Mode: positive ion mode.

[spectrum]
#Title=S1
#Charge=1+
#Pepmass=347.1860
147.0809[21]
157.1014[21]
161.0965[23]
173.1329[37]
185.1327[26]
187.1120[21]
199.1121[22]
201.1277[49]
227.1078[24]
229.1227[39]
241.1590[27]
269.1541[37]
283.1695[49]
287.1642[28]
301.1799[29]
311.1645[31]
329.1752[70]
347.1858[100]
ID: Composition C20H27O5+; not identified further. It comes off at 6.8 min.
Annotated peaks: 147.0809 C10H11O+; 157.1014 C12H13+; 161.0965 C11H13O+; 173.1329 C13H17+; 185.1327 C14H17+; 187.1120 C13H15O+; 199.1121 C14H15O+; 201.1277 C14H17O+; 227.1078 C15H15O2+; 229.1227 C15H17O2+; 241.1590 C17H21O+; 269.1541 C18H21O2+ (loss of C2H6O3); 283.1695 C19H23O2+ (loss of CH2O2 + H2O); 287.1642 C18H23O3+ (loss of C2H4O2); 301.1799 C19H25O3+ (loss of CH2O2); 311.1645 C20H23O3+ (loss of 2 H2O); 329.1752 C20H25O4+ (loss of H2O); 347.1858 C20H27O5+ (precursor)

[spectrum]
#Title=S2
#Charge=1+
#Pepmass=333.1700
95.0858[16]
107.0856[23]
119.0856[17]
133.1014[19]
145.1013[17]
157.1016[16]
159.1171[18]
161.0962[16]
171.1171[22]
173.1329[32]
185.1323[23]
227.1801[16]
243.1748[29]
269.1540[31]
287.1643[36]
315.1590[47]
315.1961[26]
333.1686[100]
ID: Composition C19H25O5+; not identified further. It comes off at 7.1 min.
Annotated peaks: 95.0858 C7H11+; 107.0856 C8H11+; 119.0856 C9H11+; 133.1014 C10H13+; 145.1013 C11H13+; 157.1016 C12H13+; 159.1171 C12H15+; 161.0962 C11H13O+; 171.1171 C13H15+; 173.1329 C13H17+; 185.1323 C14H17+; 227.1801 C17H23+; 243.1748 C17H23O+ (loss of C2H2O4); 269.1540 C18H21O2+ (loss of CH2O2 + H2O); 287.1643 C18H23O3+ (loss of CH2O2); 315.1590 C19H23O4+ (loss of H2O); 333.1686 C19H25O5+ (precursor)

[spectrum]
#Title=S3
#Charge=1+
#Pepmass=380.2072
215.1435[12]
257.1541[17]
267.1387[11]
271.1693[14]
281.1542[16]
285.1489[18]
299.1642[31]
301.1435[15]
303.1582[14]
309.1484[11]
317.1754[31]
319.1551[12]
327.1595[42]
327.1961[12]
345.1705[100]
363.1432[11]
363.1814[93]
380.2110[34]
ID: Composition C20H30NO6+; not identified further. It comes off at 6.8 min.
Annotated peaks: 215.1435 C15H19O+; 257.1541 C17H21O2+; 267.1387 C18H19O2+; 271.1693 C18H23O2+; 281.1542 C19H21O2+ (loss of CH9NO4); 285.1489 C18H21O3+ (loss of C2H9NO3); 299.1642 C19H23O3+ (loss of CH7NO3); 301.1435 C18H21O4+ (loss of C2H9NO2); 309.1484 C20H21O3+ (loss of H9NO3); 317.1754 C19H25O4+ (loss of CH5NO2); 319.1551 C18H23O5+ (loss of C2H7NO); 327.1595 C20H23O4+ (loss of 2 H2O + NH3); 345.1705 C20H25O5+ (loss of H2O + NH3); 363.1814 C20H27O6+ (loss of NH3); 380.2110 C20H30NO6+ (precursor)

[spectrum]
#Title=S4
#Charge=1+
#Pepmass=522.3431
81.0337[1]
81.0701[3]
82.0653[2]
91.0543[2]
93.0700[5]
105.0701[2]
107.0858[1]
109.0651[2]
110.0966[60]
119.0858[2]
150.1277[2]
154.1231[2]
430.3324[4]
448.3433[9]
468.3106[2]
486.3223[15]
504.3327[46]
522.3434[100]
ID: Composition C29H48NO7+; not identified further. It comes off at 6.6 min.
Annotated peaks: 81.0701 C6H9+; 93.0700 C7H9+; 110.0966 C7H12N+; 430.3324 C27H44NO3+ (loss of C2H4O4); 448.3433 C27H46NO4+ (loss of C2H2O3); 486.3223 C29H44NO5+ (loss of 2 H2O); 504.3327 C29H46NO6+ (loss of H2O); 522.3434 C29H48NO7+ (precursor)

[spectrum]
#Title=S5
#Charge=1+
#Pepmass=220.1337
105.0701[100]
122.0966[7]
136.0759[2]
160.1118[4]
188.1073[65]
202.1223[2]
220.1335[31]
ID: C13H18NO2+; most likely C13H17NO2 as [M+H]+. No structure assigned. It comes off at 6.8 min.
Annotated peaks: 105.0701 C8H9+; 122.0966 C8H12N+ (loss of C5H6O2); 188.1073 C12H14NO+ (loss of CH4O); 220.1335 C13H18NO2+ (precursor)

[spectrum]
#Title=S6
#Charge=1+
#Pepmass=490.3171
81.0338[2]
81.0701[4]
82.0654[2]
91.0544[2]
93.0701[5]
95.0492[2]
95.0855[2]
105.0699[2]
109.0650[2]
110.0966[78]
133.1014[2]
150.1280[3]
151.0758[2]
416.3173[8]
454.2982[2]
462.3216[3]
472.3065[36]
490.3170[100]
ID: Composition C28H44NO6+; not identified further. It comes off at 7.0 min.
Annotated peaks: 81.0701 C6H9+; 93.0701 C7H9+; 110.0966 C7H12N+; 416.3173 C26H42NO3+ (loss of C2H2O3); 462.3216 C27H44NO5+ (loss of CO); 472.3065 C28H42NO5+ (loss of H2O); 490.3170 C28H44NO6+ (precursor)

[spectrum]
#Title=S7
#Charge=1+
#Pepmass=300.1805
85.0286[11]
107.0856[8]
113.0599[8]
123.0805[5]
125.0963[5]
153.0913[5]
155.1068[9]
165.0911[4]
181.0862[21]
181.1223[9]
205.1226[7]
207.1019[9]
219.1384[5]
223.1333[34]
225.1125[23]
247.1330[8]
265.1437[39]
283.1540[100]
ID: C15H26NO5+; most likely C15H22O5 as [M+NH4]+. No structure assigned. It comes off at 6.6 min.
Annotated peaks: 85.0286 C4H5O2+; 107.0856 C8H11+; 113.0599 C6H9O2+; 123.0805 C8H11O+; 125.0963 C8H13O+; 153.0913 C9H13O2+; 155.1068 C9H15O2+; 165.0911 C10H13O2+; 181.0862 C10H13O3+; 181.1223 C11H17O2+; 205.1226 C13H17O2+ (loss of C2H9NO3); 207.1019 C12H15O3+ (loss of C3H11NO2); 219.1384 C14H19O2+ (loss of CH7NO3); 223.1333 C13H19O3+ (loss of C2H7NO2); 225.1125 C12H17O4+ (loss of C3H9NO); 247.1330 C15H19O3+ (loss of 2 H2O + NH3); 265.1437 C15H21O4+ (loss of H2O + NH3); 283.1540 C15H23O5+ (loss of NH3)

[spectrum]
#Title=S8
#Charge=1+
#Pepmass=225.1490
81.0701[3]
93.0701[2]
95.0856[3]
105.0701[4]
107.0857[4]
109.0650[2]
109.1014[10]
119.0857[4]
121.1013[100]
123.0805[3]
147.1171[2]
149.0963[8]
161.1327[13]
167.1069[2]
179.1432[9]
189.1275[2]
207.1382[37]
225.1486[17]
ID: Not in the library, but it fragments like 2-Methyl-3-methoxy-4-phenylbutyric acid (COC(Cc1ccccc1)C(C)C(=O)O) offset by +16.0313 = +CH4. Ion C13H21O3+, neutral C13H20O3. The formula is firmer than the structure. It comes off at 6.6 min.
Annotated peaks: 81.0701 C6H9+; 93.0701 C7H9+; 95.0856 C7H11+; 105.0701 C8H9+; 107.0857 C8H11+; 109.1014 C8H13+; 119.0857 C9H11+; 121.1013 C9H13+; 123.0805 C8H11O+; 147.1171 C11H15+ (loss of C2H6O3); 149.0963 C10H13O+ (loss of C3H8O2); 161.1327 C12H17+ (loss of CH2O2 + H2O); 167.1069 C10H15O2+ (loss of C3H6O); 179.1432 C12H19O+ (loss of CH2O2); 189.1275 C13H17O+ (loss of 2 H2O); 207.1382 C13H19O2+ (loss of H2O); 225.1486 C13H21O3+ (precursor)

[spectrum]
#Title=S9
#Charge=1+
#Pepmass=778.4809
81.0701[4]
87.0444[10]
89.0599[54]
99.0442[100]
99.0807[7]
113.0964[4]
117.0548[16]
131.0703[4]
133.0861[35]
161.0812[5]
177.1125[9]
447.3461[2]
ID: C35H72NO17+; most likely C35H68O17 as [M+NH4]+. No structure assigned. It comes off at 7.1 min.
Ranked candidates for C35H68O17 [M+NH4]+: C#CCOCCOCCOCCOCCOCCOCCOCCOCCOCCOCCOCCOCCOCCOCCOCCOCCO (16%); something else (84%)
Annotated peaks: 81.0701 C6H9+; 87.0444 C4H7O2+; 89.0599 C4H9O2+; 99.0442 C5H7O2+; 99.0807 C6H11O+; 113.0964 C7H13O+; 117.0548 C5H9O3+; 133.0861 C6H13O3+; 161.0812 C7H13O4+; 177.1125 C8H17O4+

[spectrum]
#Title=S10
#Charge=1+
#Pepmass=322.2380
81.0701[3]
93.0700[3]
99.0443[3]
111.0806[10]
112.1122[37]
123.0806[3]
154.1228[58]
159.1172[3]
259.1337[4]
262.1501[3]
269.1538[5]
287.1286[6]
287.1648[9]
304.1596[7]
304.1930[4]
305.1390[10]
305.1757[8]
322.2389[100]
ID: Composition C19H32NO3+; not identified further. It comes off at 6.9 min.
Annotated peaks: 81.0701 C6H9+; 93.0700 C7H9+; 99.0443 C5H7O2+; 111.0806 C7H11O+; 112.1122 C7H14N+; 123.0806 C8H11O+; 154.1228 C9H16NO+; 159.1172 C12H15+; 322.2389 C19H32NO3+ (precursor)

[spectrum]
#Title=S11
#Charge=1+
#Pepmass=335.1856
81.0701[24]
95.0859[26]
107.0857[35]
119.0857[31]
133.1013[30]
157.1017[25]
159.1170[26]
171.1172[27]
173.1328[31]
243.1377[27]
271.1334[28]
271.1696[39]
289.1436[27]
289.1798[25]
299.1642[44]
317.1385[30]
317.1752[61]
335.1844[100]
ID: Composition C19H27O5+; not identified further. It comes off at 6.8 min.
Annotated peaks: 81.0701 C6H9+; 95.0859 C7H11+; 107.0857 C8H11+; 119.0857 C9H11+; 133.1013 C10H13+; 157.1017 C12H13+; 159.1170 C12H15+; 171.1172 C13H15+; 173.1328 C13H17+; 243.1377 C16H19O2+ (loss of C3H8O3); 271.1334 C17H19O3+ (loss of C2H8O2); 271.1696 C18H23O2+ (loss of CH2O2 + H2O); 289.1436 C17H21O4+ (loss of C2H6O); 289.1798 C18H25O3+ (loss of CH2O2); 299.1642 C19H23O3+ (loss of 2 H2O); 317.1752 C19H25O4+ (loss of H2O); 335.1844 C19H27O5+ (precursor)

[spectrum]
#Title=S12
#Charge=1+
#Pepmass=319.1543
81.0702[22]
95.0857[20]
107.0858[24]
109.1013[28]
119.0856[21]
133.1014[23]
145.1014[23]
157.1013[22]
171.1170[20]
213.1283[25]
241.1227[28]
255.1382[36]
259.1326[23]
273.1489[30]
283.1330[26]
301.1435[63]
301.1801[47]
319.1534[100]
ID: Composition C18H23O5+; not identified further. It comes off at 7.0 min.
Annotated peaks: 81.0702 C6H9+; 95.0857 C7H11+; 107.0858 C8H11+; 109.1013 C8H13+; 119.0856 C9H11+; 133.1014 C10H13+; 145.1014 C11H13+; 157.1013 C12H13+; 171.1170 C13H15+; 213.1283 C15H17O+; 241.1227 C16H17O2+ (loss of C2H6O3); 255.1382 C17H19O2+ (loss of CH2O2 + H2O); 259.1326 C16H19O3+ (loss of C2H4O2); 273.1489 C17H21O3+ (loss of CH2O2); 283.1330 C18H19O3+ (loss of 2 H2O); 301.1435 C18H21O4+ (loss of H2O); 319.1534 C18H23O5+ (precursor)

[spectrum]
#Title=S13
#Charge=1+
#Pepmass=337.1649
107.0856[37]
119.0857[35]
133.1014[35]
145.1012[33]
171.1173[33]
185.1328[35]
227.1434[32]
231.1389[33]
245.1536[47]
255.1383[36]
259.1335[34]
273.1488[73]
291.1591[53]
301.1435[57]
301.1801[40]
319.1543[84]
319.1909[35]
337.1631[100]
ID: C18H25O6+; most likely C18H24O6 as [M+H]+. No structure assigned. It comes off at 6.7 min.
Annotated peaks: 107.0856 C8H11+; 119.0857 C9H11+; 133.1014 C10H13+; 145.1012 C11H13+; 171.1173 C13H15+; 185.1328 C14H17+; 227.1434 C16H19O+; 231.1389 C15H19O2+; 245.1536 C16H21O2+ (loss of C2H4O4); 255.1383 C17H19O2+ (loss of CH6O4); 259.1335 C16H19O3+ (loss of C2H6O3); 273.1488 C17H21O3+ (loss of CH2O2 + H2O); 291.1591 C17H23O4+ (loss of CH2O2); 301.1435 C18H21O4+ (loss of 2 H2O); 319.1543 C18H23O5+ (loss of H2O); 337.1631 C18H25O6+ (precursor)

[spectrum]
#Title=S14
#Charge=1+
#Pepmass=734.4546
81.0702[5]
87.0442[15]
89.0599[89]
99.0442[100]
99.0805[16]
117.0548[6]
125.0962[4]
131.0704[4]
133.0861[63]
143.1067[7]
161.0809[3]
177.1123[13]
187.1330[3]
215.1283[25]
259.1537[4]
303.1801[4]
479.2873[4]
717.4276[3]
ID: C33H68NO16+; most likely C33H64O16 as [M+NH4]+. No structure assigned. It comes off at 6.9 min.
Annotated peaks: 81.0702 C6H9+; 87.0442 C4H7O2+; 89.0599 C4H9O2+; 99.0442 C5H7O2+; 99.0805 C6H11O+; 117.0548 C5H9O3+; 133.0861 C6H13O3+; 143.1067 C8H15O2+; 177.1123 C8H17O4+; 215.1283 C11H19O4+; 259.1537 C13H23O5+; 303.1801 C15H27O6+

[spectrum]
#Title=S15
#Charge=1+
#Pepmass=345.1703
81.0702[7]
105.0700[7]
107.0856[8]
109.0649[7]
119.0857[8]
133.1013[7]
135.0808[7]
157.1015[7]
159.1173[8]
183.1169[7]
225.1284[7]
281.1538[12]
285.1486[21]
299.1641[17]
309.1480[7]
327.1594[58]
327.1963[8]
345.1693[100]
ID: Composition C20H25O5+; not identified further. It comes off at 6.8 min.
Annotated peaks: 81.0702 C6H9+; 105.0700 C8H9+; 107.0856 C8H11+; 109.0649 C7H9O+; 119.0857 C9H11+; 133.1013 C10H13+; 135.0808 C9H11O+; 157.1015 C12H13+; 159.1173 C12H15+; 183.1169 C14H15+; 225.1284 C16H17O+; 281.1538 C19H21O2+ (loss of CH2O2 + H2O); 285.1486 C18H21O3+ (loss of C2H4O2); 299.1641 C19H23O3+ (loss of CH2O2); 309.1480 C20H21O3+ (loss of 2 H2O); 327.1594 C20H23O4+ (loss of H2O); 345.1693 C20H25O5+ (precursor)

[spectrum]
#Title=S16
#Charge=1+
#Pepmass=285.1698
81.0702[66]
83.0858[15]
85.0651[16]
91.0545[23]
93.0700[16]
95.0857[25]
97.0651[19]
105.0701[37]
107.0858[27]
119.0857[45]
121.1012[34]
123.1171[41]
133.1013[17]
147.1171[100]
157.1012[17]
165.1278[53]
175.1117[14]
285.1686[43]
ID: Composition C15H25O5+; not identified further. It comes off at 6.9 min.
Annotated peaks: 81.0702 C6H9+; 83.0858 C6H11+; 85.0651 C5H9O+; 91.0545 C7H7+; 93.0700 C7H9+; 95.0857 C7H11+; 97.0651 C6H9O+; 105.0701 C8H9+; 107.0858 C8H11+; 119.0857 C9H11+; 121.1012 C9H13+; 123.1171 C9H15+; 133.1013 C10H13+; 147.1171 C11H15+; 157.1012 C12H13+; 165.1278 C11H17O+; 175.1117 C12H15O+; 285.1686 C15H25O5+ (precursor)

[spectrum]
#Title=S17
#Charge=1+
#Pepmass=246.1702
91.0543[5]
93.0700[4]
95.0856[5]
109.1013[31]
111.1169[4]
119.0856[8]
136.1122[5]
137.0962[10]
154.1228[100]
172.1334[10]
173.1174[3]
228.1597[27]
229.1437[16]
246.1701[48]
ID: Composition C12H24NO4+; not identified further. It comes off at 6.6 min.
Annotated peaks: 91.0543 C7H7+; 95.0856 C7H11+; 109.1013 C8H13+; 119.0856 C9H11+; 136.1122 C9H14N+; 137.0962 C9H13O+; 154.1228 C9H16NO+ (loss of C3H8O3); 172.1334 C9H18NO2+ (loss of C3H6O2); 228.1597 C12H22NO3+ (loss of H2O); 229.1437 C12H21O4+ (loss of NH3); 246.1701 C12H24NO4+ (precursor)

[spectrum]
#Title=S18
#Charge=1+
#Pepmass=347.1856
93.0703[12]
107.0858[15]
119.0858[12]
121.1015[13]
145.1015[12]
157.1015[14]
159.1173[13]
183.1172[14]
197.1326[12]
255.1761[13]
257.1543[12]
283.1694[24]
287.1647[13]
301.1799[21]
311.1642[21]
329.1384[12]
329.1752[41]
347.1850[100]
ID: Composition C20H27O5+; not identified further. It comes off at 7.1 min.
Annotated peaks: 93.0703 C7H9+; 107.0858 C8H11+; 119.0858 C9H11+; 121.1015 C9H13+; 145.1015 C11H13+; 157.1015 C12H13+; 159.1173 C12H15+; 183.1172 C14H15+; 197.1326 C15H17+; 257.1543 C17H21O2+ (loss of C3H6O3); 283.1694 C19H23O2+ (loss of CH2O2 + H2O); 287.1647 C18H23O3+ (loss of C2H4O2); 301.1799 C19H25O3+ (loss of CH2O2); 311.1642 C20H23O3+ (loss of 2 H2O); 329.1752 C20H25O4+ (loss of H2O); 347.1850 C20H27O5+ (precursor)

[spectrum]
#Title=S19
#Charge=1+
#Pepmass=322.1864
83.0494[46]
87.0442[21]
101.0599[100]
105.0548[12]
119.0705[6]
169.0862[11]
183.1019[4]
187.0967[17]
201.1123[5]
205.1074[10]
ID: Composition C14H28NO7+; not identified further. It comes off at 6.6 min.
Annotated peaks: 83.0494 C5H7O+; 87.0442 C4H7O2+; 101.0599 C5H9O2+; 105.0548 C4H9O3+; 119.0705 C5H11O3+; 169.0862 C9H13O3+; 187.0967 C9H15O4+; 201.1123 C10H17O4+; 205.1074 C9H17O5+

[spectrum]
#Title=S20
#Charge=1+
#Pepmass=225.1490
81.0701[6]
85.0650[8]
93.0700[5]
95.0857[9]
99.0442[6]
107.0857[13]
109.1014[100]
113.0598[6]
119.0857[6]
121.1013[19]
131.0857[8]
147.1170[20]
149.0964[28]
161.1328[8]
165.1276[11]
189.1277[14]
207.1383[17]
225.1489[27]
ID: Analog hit: 7-methylidene-10-oxo-4-propan-2-ylundec-5-enoic acid | C=C(C=CC(CCC(=O)O)C(C)C)CCC(C)=O | [M+H]+ | delta -28.0313 | -C2H4. That gives C13H20O3 ([M+H]+). The link is tentative. It comes off at 7.1 min.
Annotated peaks: 81.0701 C6H9+; 85.0650 C5H9O+; 93.0700 C7H9+; 95.0857 C7H11+; 99.0442 C5H7O2+; 107.0857 C8H11+; 109.1014 C8H13+; 113.0598 C6H9O2+; 119.0857 C9H11+; 121.1013 C9H13+; 131.0857 C10H11+ (loss of C3H10O3); 147.1170 C11H15+ (loss of C2H6O3); 149.0964 C10H13O+ (loss of C3H8O2); 161.1328 C12H17+ (loss of CH2O2 + H2O); 165.1276 C11H17O+ (loss of C2H4O2); 189.1277 C13H17O+ (loss of 2 H2O); 207.1383 C13H19O2+ (loss of H2O); 225.1489 C13H21O3+ (precursor)

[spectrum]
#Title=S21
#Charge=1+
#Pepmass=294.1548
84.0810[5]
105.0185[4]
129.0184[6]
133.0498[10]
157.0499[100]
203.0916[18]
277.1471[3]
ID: [M+NH4]+ of Triethyl citrate (C12H20O7); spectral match. CCOC(=O)CC(O)(CC(=O)OCC)C(=O)OCC Stereochemistry is not determined. Class: Carboxylic acids and derivatives. It comes off at 6.8 min.
Annotated peaks: 105.0185 C3H5O4+; 129.0184 C5H5O4+; 133.0498 C5H9O4+; 157.0499 C7H9O4+; 203.0916 C9H15O5+ (loss of C3H9NO2)

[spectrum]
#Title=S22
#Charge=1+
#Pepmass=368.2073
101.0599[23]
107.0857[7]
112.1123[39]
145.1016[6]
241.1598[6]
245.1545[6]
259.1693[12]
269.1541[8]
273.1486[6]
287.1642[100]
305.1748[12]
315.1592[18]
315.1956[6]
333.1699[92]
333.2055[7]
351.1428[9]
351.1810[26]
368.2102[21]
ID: Composition C19H30NO6+; not identified further. It comes off at 7.0 min.
Annotated peaks: 101.0599 C5H9O2+; 107.0857 C8H11+; 145.1016 C11H13+; 241.1598 C17H21O+; 245.1545 C16H21O2+; 259.1693 C17H23O2+; 269.1541 C18H21O2+ (loss of CH9NO4); 273.1486 C17H21O3+ (loss of C2H9NO3); 287.1642 C18H23O3+ (loss of CH7NO3); 305.1748 C18H25O4+ (loss of CH5NO2); 315.1592 C19H23O4+ (loss of 2 H2O + NH3); 333.1699 C19H25O5+ (loss of H2O + NH3); 351.1810 C19H27O6+ (loss of NH3); 368.2102 C19H30NO6+ (precursor)

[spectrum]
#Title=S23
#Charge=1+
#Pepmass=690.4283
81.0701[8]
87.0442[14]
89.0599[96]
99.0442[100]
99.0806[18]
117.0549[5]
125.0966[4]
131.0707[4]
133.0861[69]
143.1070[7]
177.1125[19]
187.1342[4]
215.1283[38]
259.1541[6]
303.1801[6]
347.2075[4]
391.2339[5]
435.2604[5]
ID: C31H64NO15+; most likely C31H60O15 as [M+NH4]+. No structure assigned. Likely class: Organooxygen compounds. It comes off at 6.9 min.
Ranked candidates for C31H60O15 [M+NH4]+: C#CCOCCOCCOCCOCCOCCOCCOCCOCCOCCOCCOCCOCCOCCOCCO (19%); C=CC(=O)OCCOCCOCCOCCOCCOCCOCCOCCOCCOCCOCCOCCOCCOCC (6%); something else (75%)
Annotated peaks: 81.0701 C6H9+; 87.0442 C4H7O2+; 89.0599 C4H9O2+; 99.0442 C5H7O2+; 99.0806 C6H11O+; 117.0549 C5H9O3+; 133.0861 C6H13O3+; 143.1070 C8H15O2+; 177.1125 C8H17O4+; 215.1283 C11H19O4+; 259.1541 C13H23O5+; 303.1801 C15H27O6+

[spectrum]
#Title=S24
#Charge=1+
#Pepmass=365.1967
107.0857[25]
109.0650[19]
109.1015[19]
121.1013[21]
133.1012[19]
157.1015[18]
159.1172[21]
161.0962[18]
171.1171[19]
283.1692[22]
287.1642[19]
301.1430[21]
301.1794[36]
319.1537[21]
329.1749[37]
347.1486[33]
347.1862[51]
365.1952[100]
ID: C20H29O6+; most likely C20H28O6 as [M+H]+. No structure assigned. It comes off at 6.8 min.
Annotated peaks: 107.0857 C8H11+; 109.0650 C7H9O+; 109.1015 C8H13+; 121.1013 C9H13+; 133.1012 C10H13+; 157.1015 C12H13+; 159.1172 C12H15+; 161.0962 C11H13O+; 171.1171 C13H15+; 283.1692 C19H23O2+ (loss of CH6O4); 287.1642 C18H23O3+ (loss of C2H6O3); 301.1430 C18H21O4+ (loss of C2H8O2); 301.1794 C19H25O3+ (loss of CH2O2 + H2O); 319.1537 C18H23O5+ (loss of C2H6O); 329.1749 C20H25O4+ (loss of 2 H2O); 347.1862 C20H27O5+ (loss of H2O); 365.1952 C20H29O6+ (precursor)

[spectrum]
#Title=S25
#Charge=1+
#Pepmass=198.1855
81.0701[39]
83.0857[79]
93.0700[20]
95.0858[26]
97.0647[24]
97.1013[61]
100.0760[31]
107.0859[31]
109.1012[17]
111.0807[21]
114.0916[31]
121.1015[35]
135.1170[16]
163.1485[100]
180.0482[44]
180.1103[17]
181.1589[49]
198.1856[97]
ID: Composition C12H24NO+; not identified further. It comes off at 6.8 min.
Annotated peaks: 81.0701 C6H9+; 83.0857 C6H11+; 93.0700 C7H9+; 95.0858 C7H11+; 97.0647 C6H9O+; 97.1013 C7H13+; 100.0760 C5H10NO+ (loss of C7H14); 107.0859 C8H11+ (loss of C4H13NO); 109.1012 C8H13+ (loss of C4H11NO); 111.0807 C7H11O+ (loss of C5H13N); 114.0916 C6H12NO+ (loss of C6H12); 121.1015 C9H13+ (loss of C3H11NO); 135.1170 C10H15+ (loss of C2H9NO); 163.1485 C12H19+ (loss of H2O + NH3); 181.1589 C12H21O+ (loss of NH3); 198.1856 C12H24NO+ (precursor)

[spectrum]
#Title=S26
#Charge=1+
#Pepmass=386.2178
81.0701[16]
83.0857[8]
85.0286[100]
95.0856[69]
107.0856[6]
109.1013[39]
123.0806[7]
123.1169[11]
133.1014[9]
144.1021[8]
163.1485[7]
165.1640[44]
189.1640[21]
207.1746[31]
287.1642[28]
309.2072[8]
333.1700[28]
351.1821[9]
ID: Tentative composition C19H32NO7+. It comes off at 6.7 min.
Annotated peaks: 81.0701 C6H9+; 83.0857 C6H11+; 85.0286 C4H5O2+; 95.0856 C7H11+; 107.0856 C8H11+; 109.1013 C8H13+; 123.0806 C8H11O+; 123.1169 C9H15+; 133.1014 C10H13+; 144.1021 C7H14NO2+; 163.1485 C12H19+; 165.1640 C12H21+; 189.1640 C14H21+; 207.1746 C14H23O+; 287.1642 C18H23O3+ (loss of CH9NO4); 309.2072 C18H29O4+ (loss of CH3NO3); 333.1700 C19H25O5+ (loss of 2 H2O + NH3)

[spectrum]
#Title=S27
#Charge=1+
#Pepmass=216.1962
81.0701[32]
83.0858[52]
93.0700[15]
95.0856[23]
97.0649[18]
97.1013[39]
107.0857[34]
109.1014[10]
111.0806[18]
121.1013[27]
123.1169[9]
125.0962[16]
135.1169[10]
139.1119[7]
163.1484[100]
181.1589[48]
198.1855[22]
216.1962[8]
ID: Composition C12H26NO2+; not identified further. It comes off at 6.8 min.
Annotated peaks: 81.0701 C6H9+; 83.0858 C6H11+; 93.0700 C7H9+; 95.0856 C7H11+; 97.0649 C6H9O+; 97.1013 C7H13+; 107.0857 C8H11+; 109.1014 C8H13+; 111.0806 C7H11O+; 121.1013 C9H13+ (loss of C3H13NO2); 123.1169 C9H15+ (loss of C3H11NO2); 135.1169 C10H15+ (loss of C2H11NO2); 139.1119 C9H15O+ (loss of C3H11NO); 163.1484 C12H19+ (loss of 2 H2O + NH3); 181.1589 C12H21O+ (loss of H2O + NH3); 198.1855 C12H24NO+ (loss of H2O); 216.1962 C12H26NO2+ (precursor)

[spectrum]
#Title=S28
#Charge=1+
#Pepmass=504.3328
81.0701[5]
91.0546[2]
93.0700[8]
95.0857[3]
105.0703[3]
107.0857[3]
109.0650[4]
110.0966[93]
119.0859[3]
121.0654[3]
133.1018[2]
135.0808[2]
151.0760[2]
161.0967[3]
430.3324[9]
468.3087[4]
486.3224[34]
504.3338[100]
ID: Composition C29H46NO6+; not identified further. It comes off at 7.1 min.
Annotated peaks: 81.0701 C6H9+; 93.0700 C7H9+; 109.0650 C7H9O+; 110.0966 C7H12N+; 430.3324 C27H44NO3+ (loss of C2H2O3); 486.3224 C29H44NO5+ (loss of H2O); 504.3338 C29H46NO6+ (precursor)

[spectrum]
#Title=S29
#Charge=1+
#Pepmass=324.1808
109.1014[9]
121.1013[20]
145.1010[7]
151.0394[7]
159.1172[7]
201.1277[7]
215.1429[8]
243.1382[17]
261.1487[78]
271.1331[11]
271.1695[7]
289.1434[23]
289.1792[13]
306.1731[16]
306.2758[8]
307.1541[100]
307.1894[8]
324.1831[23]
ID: Composition C17H26NO5+; not identified further. It comes off at 6.9 min.
Annotated peaks: 109.1014 C8H13+; 121.1013 C9H13+; 145.1010 C11H13+; 151.0394 C8H7O3+; 159.1172 C12H15+; 201.1277 C14H17O+; 215.1429 C15H19O+; 243.1382 C16H19O2+ (loss of CH7NO3); 261.1487 C16H21O3+ (loss of CH5NO2); 271.1331 C17H19O3+ (loss of 2 H2O + NH3); 289.1434 C17H21O4+ (loss of H2O + NH3); 307.1541 C17H23O5+ (loss of NH3); 324.1831 C17H26NO5+ (precursor)

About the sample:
Source given for the study: environmental samples
MS platform: Q Exactive
Study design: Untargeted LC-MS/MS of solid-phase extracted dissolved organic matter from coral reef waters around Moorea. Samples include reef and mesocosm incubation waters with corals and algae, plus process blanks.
This injection: setting: coral reef, Moorea; material: reef seawater dissolved organic matter (PPL extract); extract: solid-phase extraction (PPL)
Data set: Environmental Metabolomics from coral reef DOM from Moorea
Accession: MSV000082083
